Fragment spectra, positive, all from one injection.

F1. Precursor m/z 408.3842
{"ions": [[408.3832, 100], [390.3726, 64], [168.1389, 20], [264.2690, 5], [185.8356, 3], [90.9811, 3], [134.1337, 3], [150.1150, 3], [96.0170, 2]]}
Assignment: The ion is C26H50NO2+. Retention time: 1734 s.
Peak formulas, by exact mass: 168.1389 C10H18NO+; 264.2690 C18H34N+; 390.3726 C26H48NO+ loss of H2O; 408.3832 C26H50NO2+ (precursor)

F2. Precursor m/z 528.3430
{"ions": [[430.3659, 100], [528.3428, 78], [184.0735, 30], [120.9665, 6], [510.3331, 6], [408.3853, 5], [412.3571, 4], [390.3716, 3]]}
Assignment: [M+Na]+ of CerP 26:1;O2, C26H52NO6P. Retention time: 1739 s.
Peak formulas, by exact mass: 430.3659 C26H49NNaO2+ loss of H3PO4; 510.3331 C26H50NNaO5P+ loss of H2O; 528.3428 C26H52NNaO6P+ (precursor)

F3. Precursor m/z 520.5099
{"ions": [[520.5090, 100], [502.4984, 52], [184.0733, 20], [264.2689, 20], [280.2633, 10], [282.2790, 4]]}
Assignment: Head-group and chain ions give ceramide: Cer 18:1;O2/16:0, C34H67NO3, [M+H-H2O]+. Double-bond positions are not determined. Retention time: 1725 s.
Peak formulas, by exact mass: 264.2689 C18H34N+; 280.2633 C18H34NO+; 282.2790 C18H36NO+; 502.4984 C34H64NO+ loss of H2O; 520.5090 C34H66NO2+ (precursor)

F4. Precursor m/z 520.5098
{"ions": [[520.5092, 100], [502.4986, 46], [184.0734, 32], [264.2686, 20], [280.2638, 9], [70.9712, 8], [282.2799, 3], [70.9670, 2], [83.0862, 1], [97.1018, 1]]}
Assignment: [M+H-H2O]+ of Cer 18:1;O2/16:0, C34H67NO3 (rule-based lipid annotation). Retention time: 1735 s.
Peak formulas, by exact mass: 264.2686 C18H34N+; 280.2638 C18H34NO+; 282.2799 C18H36NO+; 502.4986 C34H64NO+ loss of H2O; 520.5092 C34H66NO2+ (precursor)

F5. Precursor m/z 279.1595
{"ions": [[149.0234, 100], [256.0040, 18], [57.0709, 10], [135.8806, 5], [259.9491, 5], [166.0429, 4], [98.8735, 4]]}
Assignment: Ion C16H23O4+, likely [M+H]+ of C16H22O4; structure open. Class: Benzene and substituted derivatives. Retention time: 1729 s.
Possible structures for C16H22O4 [M+H]+ (probability): Dibutyl phthalate, CCCCOC(=O)c1ccccc1C(=O)OCCCC (0.30); Diisobutyl phthalate, CC(C)COC(=O)c1ccccc1C(=O)OCC(C)C (0.16); other (0.54)
Peak formulas, by exact mass: 57.0709 C4H9+; 149.0234 C8H5O3+

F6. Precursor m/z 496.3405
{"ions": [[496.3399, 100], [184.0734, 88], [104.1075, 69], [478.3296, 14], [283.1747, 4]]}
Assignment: Fragments are those of a lysophosphatidylcholine. Mass fits LPC 16:0, C24H50NO7P, as [M+H]+. Branching and the place of the chain on the backbone are not determined. Retention time: 1724 s.
Peak formulas, by exact mass: 104.1075 C5H14NO+; 478.3296 C24H49NO6P+ loss of H2O; 496.3399 C24H51NO7P+ (precursor)

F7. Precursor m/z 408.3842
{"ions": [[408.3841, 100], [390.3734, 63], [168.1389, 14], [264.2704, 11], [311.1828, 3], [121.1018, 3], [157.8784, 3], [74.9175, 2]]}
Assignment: The ion is C26H50NO2+. Retention time: 1724 s.
Peak formulas, by exact mass: 121.1018 C9H13+; 168.1389 C10H18NO+; 390.3734 C26H48NO+ loss of H2O; 408.3841 C26H50NO2+ (precursor)

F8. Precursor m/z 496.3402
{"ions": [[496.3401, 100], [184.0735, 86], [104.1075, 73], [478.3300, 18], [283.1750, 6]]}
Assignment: Level 3: LPC 16:0 | C24H50NO7P | [M+H]+. Retention time: 1714 s.
Peak formulas, by exact mass: 104.1075 C5H14NO+; 478.3300 C24H49NO6P+ loss of H2O; 496.3401 C24H51NO7P+ (precursor)

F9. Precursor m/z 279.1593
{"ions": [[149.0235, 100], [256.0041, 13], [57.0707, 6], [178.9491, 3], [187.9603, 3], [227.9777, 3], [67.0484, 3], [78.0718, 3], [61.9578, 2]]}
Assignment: Ion C16H23O4+, likely [M+H]+ of C16H22O4; structure open. Class: Benzene and substituted derivatives. Retention time: 1718 s.
Possible structures for C16H22O4 [M+H]+ (probability): Dibutyl phthalate, CCCCOC(=O)c1ccccc1C(=O)OCCCC (0.30); Diisobutyl phthalate, CC(C)COC(=O)c1ccccc1C(=O)OCC(C)C (0.15); MEHP, CCCCC(CC)COC(=O)c1ccccc1C(=O)O (0.04); other (0.51)
Peak formulas, by exact mass: 57.0707 C4H9+; 149.0235 C8H5O3+

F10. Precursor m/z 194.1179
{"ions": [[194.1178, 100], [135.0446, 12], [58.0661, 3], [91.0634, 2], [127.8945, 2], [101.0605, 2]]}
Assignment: Ion C11H16NO2+, likely [M+H]+ of C11H15NO2; structure open. Retention time: 1731 s.
Possible structures for C11H15NO2 [M+H]+ (probability): 1,3-Benzodioxolylbutanamine, CCC(N)Cc1ccc2c(c1)OCO2 (0.08); CNC(C)Cc1cccc(C(=O)O)c1 (in silico) (0.05); other (0.87)
Peak formulas, by exact mass: 58.0661 C3H8N+; 101.0605 C5H9O2+ loss of C6H7N; 135.0446 C8H7O2+ loss of C3H9N; 194.1178 C11H16NO2+ (precursor)

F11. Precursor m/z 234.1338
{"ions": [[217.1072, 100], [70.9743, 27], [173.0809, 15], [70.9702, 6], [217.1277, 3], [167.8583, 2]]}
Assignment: The ion is C10H20NO5+. Retention time: 1715 s.
Possible structures for C10H16O5 [M+NH4]+ (probability): Lactone G (AA-DEG), O=C1CCCCC(=O)OCCOCCO1 (0.11); other (0.89)
Peak formulas, by exact mass: 173.0809 C8H13O4+ loss of C2H7NO; 217.1072 C10H17O5+ loss of NH3

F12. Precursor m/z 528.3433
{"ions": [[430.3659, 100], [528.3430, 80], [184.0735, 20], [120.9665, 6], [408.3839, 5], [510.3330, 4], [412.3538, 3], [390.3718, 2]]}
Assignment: [M+Na]+ of CerP 26:1;O2, C26H52NO6P. Retention time: 1729 s.
Peak formulas, by exact mass: 430.3659 C26H49NNaO2+ loss of H3PO4; 510.3330 C26H50NNaO5P+ loss of H2O; 528.3430 C26H52NNaO6P+ (precursor)

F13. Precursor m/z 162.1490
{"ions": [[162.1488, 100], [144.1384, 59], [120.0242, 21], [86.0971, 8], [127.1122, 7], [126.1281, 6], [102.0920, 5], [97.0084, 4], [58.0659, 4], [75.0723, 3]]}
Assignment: The ion is C8H20NO2+. Retention time: 1718 s.
Peak formulas, by exact mass: 127.1122 C8H15O+ loss of H2O + NH3; 162.1488 C8H20NO2+ (precursor)

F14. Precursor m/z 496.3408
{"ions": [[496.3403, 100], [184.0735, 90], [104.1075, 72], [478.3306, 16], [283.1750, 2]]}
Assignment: [M+H]+ of LPC 16:0, C24H50NO7P (rule-based lipid annotation). The spectrum gives chain length, not branching or attachment site. Retention time: 1735 s.
Peak formulas, by exact mass: 104.1075 C5H14NO+; 478.3306 C24H49NO6P+ loss of H2O; 496.3403 C24H51NO7P+ (precursor)

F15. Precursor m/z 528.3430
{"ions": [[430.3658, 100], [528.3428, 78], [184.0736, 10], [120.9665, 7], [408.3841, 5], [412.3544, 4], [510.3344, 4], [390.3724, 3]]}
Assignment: [M+Na]+ of CerP 26:1;O2, C26H52NO6P. Retention time: 1719 s.
Peak formulas, by exact mass: 430.3658 C26H49NNaO2+ loss of H3PO4; 528.3428 C26H52NNaO6P+ (precursor)

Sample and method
Mass spectrometer: Q Exactive
Preparation in this study: Mouse whole brain chloroform lipid extract diluted 3x; reverse phase LC, Q Exactive, positive electrospray, MS/MS with inclusion list at several collision energies.
Material: lipid standard mix
Run type: standard
Method: reverse phase LC, Q Exactive, positive mode
Title: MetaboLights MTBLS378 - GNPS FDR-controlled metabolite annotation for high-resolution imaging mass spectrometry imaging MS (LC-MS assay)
